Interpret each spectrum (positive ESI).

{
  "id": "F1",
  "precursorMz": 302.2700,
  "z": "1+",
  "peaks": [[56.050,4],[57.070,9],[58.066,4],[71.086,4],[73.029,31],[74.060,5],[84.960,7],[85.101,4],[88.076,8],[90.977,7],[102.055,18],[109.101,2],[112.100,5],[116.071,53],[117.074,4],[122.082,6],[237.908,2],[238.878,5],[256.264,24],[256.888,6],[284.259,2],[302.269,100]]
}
The ion is C17H36NO3+. It comes off at 4.7 min.
Peak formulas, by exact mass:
  302.269 C17H36NO3+ precursor
  256.264 C16H34NO+ (loss of CH2O2)
  122.082 C4H12NO3+
  116.071 C5H10NO2+
  102.055 C4H8NO2+
  88.076 C4H10NO+
  85.101 C6H13+
  74.060 C3H8NO+
  73.029 C3H5O2+
  71.086 C5H11+
  58.066 C3H8N+
  57.070 C4H9+
  56.050 C3H6N+

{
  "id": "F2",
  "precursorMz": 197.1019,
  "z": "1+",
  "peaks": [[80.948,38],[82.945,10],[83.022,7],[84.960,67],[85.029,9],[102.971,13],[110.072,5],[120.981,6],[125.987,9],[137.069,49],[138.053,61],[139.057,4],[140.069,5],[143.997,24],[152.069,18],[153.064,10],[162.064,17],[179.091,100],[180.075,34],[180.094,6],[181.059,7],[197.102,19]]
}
Likely formula C6H14N4O2 ([M+Na]+, ion C6H14N4NaO2+). Likely class: Carboxylic acids and derivatives. It comes off at 0.3 min.
Candidates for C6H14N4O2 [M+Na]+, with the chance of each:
  Arginine, NC(N)=NCCCC(N)C(=O)O, p=0.28
  something else, p=0.72
Peak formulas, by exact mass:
  197.102 C6H14N4NaO2+ precursor
  180.075 C6H11N3NaO2+ (loss of NH3)
  179.091 C6H12N4NaO+ (loss of H2O)
  153.064 C5H10N2NaO2+ (loss of CH4N2)
  140.069 C5H11NNaO2+ (loss of CH3N3)
  138.053 C5H9NNaO2+ (loss of CH5N3)
  137.069 C5H10N2NaO+ (loss of CH4N2O)
  110.072 C5H8N3+ (loss of CH6NNaO2)
  85.029 C4H5O2+

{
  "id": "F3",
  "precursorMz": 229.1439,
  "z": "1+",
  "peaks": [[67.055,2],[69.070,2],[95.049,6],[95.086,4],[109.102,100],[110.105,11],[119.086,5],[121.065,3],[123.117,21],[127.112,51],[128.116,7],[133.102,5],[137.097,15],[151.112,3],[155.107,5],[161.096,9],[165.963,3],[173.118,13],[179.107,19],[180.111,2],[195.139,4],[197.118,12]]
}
Likely formula C12H20O4 ([M+H]+, ion C12H21O4+). It comes off at 3.3 min.
Peak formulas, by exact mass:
  197.118 C11H17O3+ (loss of CH4O)
  179.107 C11H15O2+ (loss of CH6O2)
  173.118 C9H17O3+ (loss of C3H4O)
  161.096 C11H13O+ (loss of CH8O3)
  155.107 C9H15O2+ (loss of C3H6O2)
  137.097 C9H13O+ (loss of C3H8O3)
  133.102 C10H13+ (loss of C2H8O4)
  127.112 C8H15O+
  123.117 C9H15+
  119.086 C9H11+
  109.102 C8H13+
  95.049 C6H7O+

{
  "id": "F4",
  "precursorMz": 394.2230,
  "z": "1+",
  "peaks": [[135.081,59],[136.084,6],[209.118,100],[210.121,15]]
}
Formula C21H28O6, ion [M+NH4]+. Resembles Bisphenol A bis(2,3-dihydroxypropyl) ether (CC(C)(c1ccc(OCC(O)CO)cc1)c1ccc(OCC(O)CO)cc1) but not peak for peak; possibly an isomer. (Benzene and substituted derivatives). It comes off at 3.4 min.
Peak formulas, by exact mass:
  209.118 C12H17O3+
  135.081 C9H11O+

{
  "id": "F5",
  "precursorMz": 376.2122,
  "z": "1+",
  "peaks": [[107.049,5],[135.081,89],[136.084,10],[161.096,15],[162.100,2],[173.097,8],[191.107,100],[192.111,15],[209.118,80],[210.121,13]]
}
Level 2: Bisphenol A (2,3-dihydroxypropyl) glycidyl ether | C21H26O5 | [M+NH4]+ | CC(C)(c1ccc(OCC(O)CO)cc1)c1ccc(OCC2CO2)cc1. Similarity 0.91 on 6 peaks. It comes off at 4.2 min.
Peak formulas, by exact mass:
  209.118 C12H17O3+
  191.107 C12H15O2+
  173.097 C12H13O+
  161.096 C11H13O+
  135.081 C9H11O+

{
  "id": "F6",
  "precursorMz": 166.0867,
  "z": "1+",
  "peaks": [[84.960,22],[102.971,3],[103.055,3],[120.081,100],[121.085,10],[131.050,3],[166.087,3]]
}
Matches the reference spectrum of Phenylalanine. Formula C9H11NO2, ion [M+H]+, structure C(N)(Cc1ccccc1)C(=O)O. Belongs to Organic acids and derivatives > Carboxylic acids and derivatives. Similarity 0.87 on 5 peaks. It comes off at 0.6 min.
Peak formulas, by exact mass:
  166.087 C9H12NO2+ precursor
  131.050 C9H7O+ (loss of H2O + NH3)
  120.081 C8H10N+ (loss of CH2O2)
  103.055 C8H7+ (loss of CH5NO2)

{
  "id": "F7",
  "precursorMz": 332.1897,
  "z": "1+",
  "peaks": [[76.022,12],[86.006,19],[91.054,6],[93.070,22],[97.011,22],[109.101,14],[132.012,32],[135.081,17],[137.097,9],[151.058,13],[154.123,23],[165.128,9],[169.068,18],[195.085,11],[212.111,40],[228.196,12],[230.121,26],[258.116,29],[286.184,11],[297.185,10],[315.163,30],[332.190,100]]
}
Likely formula C16H29NO4S ([M+H]+, ion C16H30NO4S+). Likely class: Carboxylic acids and derivatives. It comes off at 3.9 min.
Candidates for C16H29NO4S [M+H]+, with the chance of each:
  CCCCOC(=O)CCCCCCCC1NC(C(=O)O)CS1 (in silico), p=0.15
  something else, p=0.85
Peak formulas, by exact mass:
  332.190 C16H30NO4S+ precursor
  315.163 C16H27O4S+ (loss of NH3)
  286.184 C15H28NO2S+ (loss of CH2O2)
  258.116 C12H20NO3S+ (loss of C4H10O)
  230.121 C11H20NO2S+
  228.196 C13H26NO2+
  212.111 C11H18NOS+
  169.068 C9H13OS+
  165.128 C11H17O+
  154.123 C9H16NO+
  151.058 C9H11S+
  137.097 C9H13O+
  135.081 C9H11O+
  132.012 C4H6NO2S+
  109.101 C8H13+
  97.011 C5H5S+
  93.070 C7H9+
  91.054 C7H7+
  86.006 C3H4NS+
  76.022 C2H6NS+

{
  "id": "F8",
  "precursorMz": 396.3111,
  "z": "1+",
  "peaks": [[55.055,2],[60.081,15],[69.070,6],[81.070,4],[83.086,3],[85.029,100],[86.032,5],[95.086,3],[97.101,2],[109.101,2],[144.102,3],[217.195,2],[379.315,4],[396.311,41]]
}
The ion is C23H42NO4+. Likely class: Fatty Acyls. It comes off at 4.9 min.
Peak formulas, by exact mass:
  396.311 C23H42NO4+ precursor
  85.029 C4H5O2+
  69.070 C5H9+
  60.081 C3H10N+

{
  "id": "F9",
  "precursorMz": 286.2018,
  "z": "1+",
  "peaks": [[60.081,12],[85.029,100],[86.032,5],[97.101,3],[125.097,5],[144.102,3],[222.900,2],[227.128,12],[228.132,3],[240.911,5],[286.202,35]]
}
The ion is C15H28NO4+. Likely class: Fatty Acyls. It comes off at 2.9 min.
Peak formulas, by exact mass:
  286.202 C15H28NO4+ precursor
  227.128 C12H19O4+ (loss of C3H9N)
  125.097 C8H13O+
  85.029 C4H5O2+
  60.081 C3H10N+

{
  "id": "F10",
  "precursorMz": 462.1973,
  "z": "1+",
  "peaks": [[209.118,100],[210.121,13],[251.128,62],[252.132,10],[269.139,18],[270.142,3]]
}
Likely formula C20H28O11 ([M+NH4]+, ion C20H32NO11+). It comes off at 3.8 min.
Peak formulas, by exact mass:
  269.139 C14H21O5+
  251.128 C14H19O4+
  209.118 C12H17O3+

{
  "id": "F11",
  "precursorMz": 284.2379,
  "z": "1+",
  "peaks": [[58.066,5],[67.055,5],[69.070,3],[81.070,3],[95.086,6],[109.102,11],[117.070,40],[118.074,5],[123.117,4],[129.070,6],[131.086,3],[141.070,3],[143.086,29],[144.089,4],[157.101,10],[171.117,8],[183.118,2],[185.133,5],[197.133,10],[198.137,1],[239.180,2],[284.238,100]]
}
Likely formula C20H29N ([M+H]+, ion C20H30N+). It comes off at 4.3 min.
Candidates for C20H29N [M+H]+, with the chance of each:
  CN(C)CCC=C1c2ccccc2CCC2CCCCC12, p=0.28
  something else, p=0.72
Peak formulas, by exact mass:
  284.238 C20H30N+ precursor
  197.133 C15H17+ (loss of C5H13N)
  185.133 C14H17+ (loss of C6H13N)
  183.118 C14H15+
  171.117 C13H15+
  157.101 C12H13+
  143.086 C11H11+
  141.070 C11H9+
  131.086 C10H11+
  129.070 C10H9+
  123.117 C9H15+
  117.070 C9H9+
  109.102 C8H13+
  95.086 C7H11+
  81.070 C6H9+
  69.070 C5H9+
  67.055 C5H7+
  58.066 C3H8N+

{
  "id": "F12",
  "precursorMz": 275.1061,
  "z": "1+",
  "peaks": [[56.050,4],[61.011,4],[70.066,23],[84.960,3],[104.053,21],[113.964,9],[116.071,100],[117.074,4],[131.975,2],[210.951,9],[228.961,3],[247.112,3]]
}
Likely formula C11H18N2O4S ([M+H]+, ion C11H19N2O4S+). Likely class: Carboxylic acids and derivatives. It comes off at 1.9 min.
Candidates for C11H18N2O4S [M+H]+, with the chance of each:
  CSCCC(NC=O)C(=O)N1CCCC1C(=O)O (in silico), p=0.23
  something else, p=0.77
Peak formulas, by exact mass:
  116.071 C5H10NO2+
  113.964 C3NO2S+
  104.053 C4H10NS+
  70.066 C4H8N+

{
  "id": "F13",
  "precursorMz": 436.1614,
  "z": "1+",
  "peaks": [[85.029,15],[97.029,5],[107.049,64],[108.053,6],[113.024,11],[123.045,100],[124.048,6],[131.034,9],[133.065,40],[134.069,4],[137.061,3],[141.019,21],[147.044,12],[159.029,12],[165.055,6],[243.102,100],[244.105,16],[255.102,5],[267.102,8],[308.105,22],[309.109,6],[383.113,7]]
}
Likely formula C21H22O9 ([M+NH4]+, ion C21H26NO9+). Likely class: Isoflavonoids. It comes off at 2.7 min.
Candidates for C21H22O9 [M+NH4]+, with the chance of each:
  Equol 7-O-glucuronide, O=C(O)C1OC(Oc2ccc3c(c2)OCC(c2ccc(O)cc2)C3)C(O)C(O)C1O, p=0.27
  Equol 4'-O-glucuronide, O=C(O)C1OC(Oc2ccc(C3COc4cc(O)ccc4C3)cc2)C(O)C(O)C1O, p=0.09
  something else, p=0.64
Peak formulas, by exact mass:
  383.113 C21H19O7+ (loss of 2 H2O + NH3)
  308.105 C19H16O4+•
  267.102 C17H15O3+
  255.102 C16H15O3+
  243.102 C15H15O3+
  165.055 C9H9O3+
  159.029 C6H7O5+
  147.044 C9H7O2+
  141.019 C6H5O4+
  133.065 C9H9O+
  131.034 C5H7O4+
  123.045 C7H7O2+
  113.024 C5H5O3+
  107.049 C7H7O+
  97.029 C5H5O2+
  85.029 C4H5O2+

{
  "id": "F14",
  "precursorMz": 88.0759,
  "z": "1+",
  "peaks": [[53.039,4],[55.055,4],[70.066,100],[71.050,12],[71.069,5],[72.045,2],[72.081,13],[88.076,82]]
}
Likely formula C4H9NO ([M+H]+, ion C4H10NO+). It comes off at 3.2 min.
Candidates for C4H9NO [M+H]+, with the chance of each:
  2-(1-Aziridinyl)ethanol, OCCN1CC1, p=0.12
  butanal oxime, CCCC=NO, p=0.05
  something else, p=0.83
Peak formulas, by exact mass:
  88.076 C4H10NO+ precursor
  71.050 C4H7O+ (loss of NH3)
  70.066 C4H8N+ (loss of H2O)
  53.039 C4H5+ (loss of H2O + NH3)

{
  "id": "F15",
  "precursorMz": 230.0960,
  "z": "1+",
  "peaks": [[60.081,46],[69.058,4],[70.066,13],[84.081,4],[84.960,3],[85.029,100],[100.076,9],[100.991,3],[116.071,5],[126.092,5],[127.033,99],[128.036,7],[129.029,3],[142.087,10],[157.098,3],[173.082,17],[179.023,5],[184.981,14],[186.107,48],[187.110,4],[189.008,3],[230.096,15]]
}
The ion is C9H16N3O2S+. Likely class: Carboxylic acids and derivatives. It comes off at 0.4 min.
Peak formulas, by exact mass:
  230.096 C9H16N3O2S+ precursor
  186.107 C8H16N3S+ (loss of CO2)
  142.087 C7H12NO2+ (loss of C2H4N2S)
  127.033 C5H7N2S+
  126.092 C7H12NO+
  116.071 C5H10NO2+
  100.076 C5H10NO+
  85.029 C4H5O2+
  84.081 C5H10N+
  70.066 C4H8N+
  60.081 C3H10N+

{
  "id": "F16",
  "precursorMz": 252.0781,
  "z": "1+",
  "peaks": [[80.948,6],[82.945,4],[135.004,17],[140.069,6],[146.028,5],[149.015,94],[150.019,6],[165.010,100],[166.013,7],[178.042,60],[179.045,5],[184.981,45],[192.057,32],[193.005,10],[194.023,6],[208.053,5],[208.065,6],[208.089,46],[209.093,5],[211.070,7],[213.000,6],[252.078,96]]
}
Likely formula C9H15N3O2S ([M+Na]+, ion C9H15N3NaO2S+). Likely class: Carboxylic acids and derivatives. It comes off at 0.3 min.
Candidates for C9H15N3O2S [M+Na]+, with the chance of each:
  Ergothioneine, C[N+](C)(C)C(Cc1cnc([S-])[nH]1)C(=O)O, p=0.30
  something else, p=0.70
Peak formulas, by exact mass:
  252.078 C9H15N3NaO2S+ precursor
  208.089 C8H15N3NaS+ (loss of CO2)
  208.053 C7H11N3NaOS+ (loss of C2H4O)
  193.005 C6H6N2NaO2S+ (loss of C3H9N)
  192.057 C7H11N3NaS+ (loss of C2H4O2)
  178.042 C6H9N3NaS+ (loss of C3H6O2)
  165.010 C5H6N2NaOS+ (loss of C4H9NO)
  149.015 C5H6N2NaS+
  146.028 C5H8NO2S+
  140.069 C5H11NNaO2+
  135.004 C3H2N3NaO2+•

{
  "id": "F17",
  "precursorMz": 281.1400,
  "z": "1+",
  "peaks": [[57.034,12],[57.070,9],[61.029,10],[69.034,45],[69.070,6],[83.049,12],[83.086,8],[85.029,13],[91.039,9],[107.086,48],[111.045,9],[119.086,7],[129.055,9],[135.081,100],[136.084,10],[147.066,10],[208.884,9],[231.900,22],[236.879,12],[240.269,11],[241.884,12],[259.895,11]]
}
The ion is C15H21O5+. It comes off at 4.8 min.
Candidates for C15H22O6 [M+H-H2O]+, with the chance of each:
  Cc1ccc(C2OC(CO)C(O)C(C(O)CO)O2)cc1C, p=0.27
  Cc1ccc(C2OCC(O)C(C(O)C(O)CO)O2)cc1C, p=0.09
  Cc1ccc(C2OCC(O)C(C(O)C(O)CO)O2)c(C)c1, p=0.07
  something else, p=0.57
Peak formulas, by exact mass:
  147.066 C6H11O4+
  135.081 C9H11O+
  129.055 C6H9O3+
  119.086 C9H11+
  111.045 C6H7O2+
  107.086 C8H11+
  91.039 C3H7O3+
  85.029 C4H5O2+
  83.086 C6H11+
  83.049 C5H7O+
  69.070 C5H9+
  69.034 C4H5O+
  61.029 C2H5O2+
  57.070 C4H9+
  57.034 C3H5O+

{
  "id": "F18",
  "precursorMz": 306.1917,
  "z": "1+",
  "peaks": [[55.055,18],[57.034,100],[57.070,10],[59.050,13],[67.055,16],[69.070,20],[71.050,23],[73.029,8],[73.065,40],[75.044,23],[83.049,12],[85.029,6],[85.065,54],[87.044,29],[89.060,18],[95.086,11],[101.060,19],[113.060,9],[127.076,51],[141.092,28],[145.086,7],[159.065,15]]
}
Likely formula C14H24O6 ([M+NH4]+, ion C14H28NO6+). It comes off at 3.0 min.
Candidates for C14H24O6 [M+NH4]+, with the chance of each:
  CC(COCC1CO1)(COCC1CO1)COCC1CO1, p=0.45
  CCC(COCC1CO1)(COCC1CO1)OCC1CO1, p=0.06
  C(CC1CO1)OCC(COCC1CO1)COCC1CO1, p=0.06
  2-[2,2-bis(oxiran-2-ylmethoxymethyl)butoxy]oxirane, CCC(COCC1CO1)(COCC1CO1)COC1CO1, p=0.04
  something else, p=0.39
Peak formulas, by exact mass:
  159.065 C7H11O4+
  145.086 C7H13O3+
  141.092 C8H13O2+
  127.076 C7H11O2+
  113.060 C6H9O2+
  101.060 C5H9O2+
  95.086 C7H11+
  89.060 C4H9O2+
  87.044 C4H7O2+
  85.065 C5H9O+
  85.029 C4H5O2+
  83.049 C5H7O+
  75.044 C3H7O2+
  73.065 C4H9O+
  73.029 C3H5O2+
  71.050 C4H7O+
  69.070 C5H9+
  67.055 C5H7+
  59.050 C3H7O+
  57.070 C4H9+
  57.034 C3H5O+
  55.055 C4H7+

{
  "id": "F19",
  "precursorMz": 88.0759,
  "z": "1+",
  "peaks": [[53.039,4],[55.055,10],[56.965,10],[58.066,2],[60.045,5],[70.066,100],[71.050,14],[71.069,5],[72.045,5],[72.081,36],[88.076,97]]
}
Likely formula C4H9NO ([M+H]+, ion C4H10NO+). It comes off at 0.6 min.
Candidates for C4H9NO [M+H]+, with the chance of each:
  2-(1-Aziridinyl)ethanol, OCCN1CC1, p=0.17
  butanal oxime, CCCC=NO, p=0.05
  something else, p=0.78
Peak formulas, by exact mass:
  88.076 C4H10NO+ precursor
  72.045 C3H6NO+ (loss of CH4)
  71.050 C4H7O+ (loss of NH3)
  70.066 C4H8N+ (loss of H2O)
  60.045 C2H6NO+ (loss of C2H4)
  53.039 C4H5+ (loss of H2O + NH3)

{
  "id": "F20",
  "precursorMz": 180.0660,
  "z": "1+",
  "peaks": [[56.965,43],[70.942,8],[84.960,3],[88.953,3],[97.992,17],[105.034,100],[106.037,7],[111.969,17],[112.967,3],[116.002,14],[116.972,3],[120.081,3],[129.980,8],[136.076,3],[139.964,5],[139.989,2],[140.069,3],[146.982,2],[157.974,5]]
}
The ion is C9H10NO3+. Likely class: Benzene and substituted derivatives. It comes off at 1.4 min.
Peak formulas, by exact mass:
  105.034 C7H5O+ (loss of C2H5NO2)

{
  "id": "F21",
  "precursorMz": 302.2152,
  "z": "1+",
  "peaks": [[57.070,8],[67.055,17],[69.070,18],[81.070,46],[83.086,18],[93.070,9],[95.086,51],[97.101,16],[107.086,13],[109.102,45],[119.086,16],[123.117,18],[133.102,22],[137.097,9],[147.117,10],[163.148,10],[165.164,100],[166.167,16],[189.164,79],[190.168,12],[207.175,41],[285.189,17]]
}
Ion formula probably C16H32NO2S+. It comes off at 4.4 min.
Peak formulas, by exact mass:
  285.189 C16H29O2S+ (loss of NH3)
  207.175 C14H23O+ (loss of C2H9NOS)
  189.164 C14H21+
  165.164 C12H21+
  163.148 C12H19+
  147.117 C11H15+
  137.097 C9H13O+
  133.102 C10H13+
  123.117 C9H15+
  119.086 C9H11+
  109.102 C8H13+
  107.086 C8H11+
  97.101 C7H13+
  95.086 C7H11+
  93.070 C7H9+
  83.086 C6H11+
  81.070 C6H9+
  69.070 C5H9+
  67.055 C5H7+
  57.070 C4H9+

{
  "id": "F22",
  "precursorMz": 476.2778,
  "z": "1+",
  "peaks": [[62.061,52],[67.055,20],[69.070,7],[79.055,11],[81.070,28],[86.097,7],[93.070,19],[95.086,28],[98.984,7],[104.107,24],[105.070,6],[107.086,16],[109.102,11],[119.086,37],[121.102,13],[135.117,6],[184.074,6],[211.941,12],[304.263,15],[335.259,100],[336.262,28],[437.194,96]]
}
The ion is C23H43NO7P+. Likely class: Glycerophospholipids. It comes off at 4.9 min.
Peak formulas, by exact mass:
  335.259 C21H35O3+
  304.263 C20H34NO+
  184.074 C5H15NO4P+
  135.117 C10H15+
  121.102 C9H13+
  119.086 C9H11+
  109.102 C8H13+
  107.086 C8H11+
  105.070 C8H9+
  104.107 C5H14NO+
  98.984 H4O4P+
  95.086 C7H11+
  93.070 C7H9+
  86.097 C5H12N+
  81.070 C6H9+
  79.055 C6H7+
  69.070 C5H9+
  67.055 C5H7+
  62.061 C2H8NO+

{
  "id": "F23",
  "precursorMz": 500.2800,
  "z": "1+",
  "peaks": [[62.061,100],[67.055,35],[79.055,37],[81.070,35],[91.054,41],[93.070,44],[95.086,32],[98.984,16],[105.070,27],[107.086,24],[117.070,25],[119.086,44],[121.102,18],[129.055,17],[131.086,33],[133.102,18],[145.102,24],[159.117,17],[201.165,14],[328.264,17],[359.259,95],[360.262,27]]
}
lysophosphatidylethanolamine; LPE 20:5; C25H42NO7P; [M+H]+. It comes off at 4.8 min.
Peak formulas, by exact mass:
  359.259 C23H35O3+
  328.264 C22H34NO+
  201.165 C15H21+
  159.117 C12H15+
  145.102 C11H13+
  133.102 C10H13+
  131.086 C10H11+
  129.055 C6H9O3+
  121.102 C9H13+
  119.086 C9H11+
  117.070 C9H9+
  107.086 C8H11+
  105.070 C8H9+
  98.984 H4O4P+
  95.086 C7H11+
  93.070 C7H9+
  91.054 C7H7+
  81.070 C6H9+
  79.055 C6H7+
  67.055 C5H7+
  62.061 C2H8NO+

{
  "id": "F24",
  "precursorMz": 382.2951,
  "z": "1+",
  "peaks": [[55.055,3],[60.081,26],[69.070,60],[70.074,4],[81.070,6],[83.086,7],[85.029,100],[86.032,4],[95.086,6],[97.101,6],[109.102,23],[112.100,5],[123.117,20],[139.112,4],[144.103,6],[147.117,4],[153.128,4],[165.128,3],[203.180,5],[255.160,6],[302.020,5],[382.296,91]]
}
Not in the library, but it fragments like CAR 18:2 offset by -42.0470 = -C3H6. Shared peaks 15, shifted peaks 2. So [M+H]+ of C22H39NO4. Most simply C3H6 fewer (shorter chain), position undetermined. The scaffold is a hypothesis. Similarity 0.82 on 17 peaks. It comes off at 4.6 min.
Peak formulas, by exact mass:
  382.296 C22H40NO4+ precursor
  203.180 C15H23+
  147.117 C11H15+
  144.103 C7H14NO2+
  123.117 C9H15+
  109.102 C8H13+
  97.101 C7H13+
  95.086 C7H11+
  85.029 C4H5O2+
  83.086 C6H11+
  81.070 C6H9+
  69.070 C5H9+
  60.081 C3H10N+
  55.055 C4H7+

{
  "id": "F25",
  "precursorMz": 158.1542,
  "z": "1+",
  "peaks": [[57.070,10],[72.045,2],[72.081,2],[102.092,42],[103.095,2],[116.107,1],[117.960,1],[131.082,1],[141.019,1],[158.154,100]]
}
Likely formula C9H19NO ([M+H]+, ion C9H20NO+). It comes off at 3.9 min.
Peak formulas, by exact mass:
  158.154 C9H20NO+ precursor
  102.092 C5H12NO+ (loss of C4H8)
  72.081 C4H10N+ (loss of C5H10O)
  57.070 C4H9+

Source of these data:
Organism or sample type: Mus musculus
Instrument: Q Exactive
Study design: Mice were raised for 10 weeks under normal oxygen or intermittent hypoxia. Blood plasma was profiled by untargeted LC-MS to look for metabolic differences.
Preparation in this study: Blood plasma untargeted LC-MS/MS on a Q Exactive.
Time: 10 weeks
Material: blood plasma
Data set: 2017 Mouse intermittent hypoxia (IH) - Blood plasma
